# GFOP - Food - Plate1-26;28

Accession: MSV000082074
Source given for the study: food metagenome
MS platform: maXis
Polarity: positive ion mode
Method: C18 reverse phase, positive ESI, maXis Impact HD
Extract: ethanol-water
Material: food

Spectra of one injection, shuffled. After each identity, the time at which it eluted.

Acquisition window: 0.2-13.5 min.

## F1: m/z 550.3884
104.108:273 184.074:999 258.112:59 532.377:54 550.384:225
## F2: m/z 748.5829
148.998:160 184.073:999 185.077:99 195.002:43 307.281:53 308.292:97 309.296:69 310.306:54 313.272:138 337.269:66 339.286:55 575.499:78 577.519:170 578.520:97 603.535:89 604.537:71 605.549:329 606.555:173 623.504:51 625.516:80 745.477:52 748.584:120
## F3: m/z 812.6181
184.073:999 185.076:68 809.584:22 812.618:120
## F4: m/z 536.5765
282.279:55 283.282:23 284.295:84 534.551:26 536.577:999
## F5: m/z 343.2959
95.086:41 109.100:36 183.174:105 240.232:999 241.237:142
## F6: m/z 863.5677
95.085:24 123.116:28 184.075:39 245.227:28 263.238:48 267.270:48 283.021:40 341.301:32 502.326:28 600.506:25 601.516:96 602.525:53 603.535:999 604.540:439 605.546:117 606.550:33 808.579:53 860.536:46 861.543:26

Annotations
F1 (550.3884): Lipid LPC 20:1 (C28H56NO7P, [M+H]+); chains and positions are not fixed. tR 7.8 min.
Assigned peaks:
m/z 104.108 C5H14NO+
m/z 532.377 C28H55NO6P+
m/z 550.384 C28H57NO7P+ (precursor)
F2 (748.5829): Fragments are those of a phosphatidylcholine. Mass fits PC 33:0, C41H82NO8P, as [M+H]+. tR 10.3 min.
Assigned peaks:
m/z 577.519 C37H69O4+
m/z 603.535 C39H71O4+
m/z 605.549 C39H73O4+
m/z 625.516 C34H74O7P+
m/z 748.584 C41H83NO8P+ (precursor)
F3 (812.6181): phosphatidylcholine; PC 38:3; C46H86NO8P; [M+H]+. tR 10.4 min.
F4 (536.5765): The ion is C36H74NO+. tR 11.7 min.
Structure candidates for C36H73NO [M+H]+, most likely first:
N-octadecyloctadecanamide, CCCCCCCCCCCCCCCCCCNC(=O)CCCCCCCCCCCCCCCCC 0.33
16-methyl-N-(16-methylheptadecyl)heptadecanamide, CC(C)CCCCCCCCCCCCCCCNC(=O)CCCCCCCCCCCCCCC(C)C 0.05
not listed 0.62
Assigned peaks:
m/z 282.279 C18H36NO+
m/z 284.295 C18H38NO+
m/z 536.577 C36H74NO+ (precursor)
F5 (343.2959): The ion is C19H39N2O3+. Class: Carboxylic acids and derivatives. tR 5.7 min.
Assigned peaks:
m/z 95.086 C7H11+
m/z 183.174 C12H23O+
m/z 240.232 C15H30NO+
F6 (863.5677): Likely formula C45H83O13P ([M+H]+, ion C45H84O13P+). tR 8.4 min.
Assigned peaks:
m/z 263.238 C18H31O+
m/z 283.021 C8H12O9P+
m/z 603.535 C39H71O4+
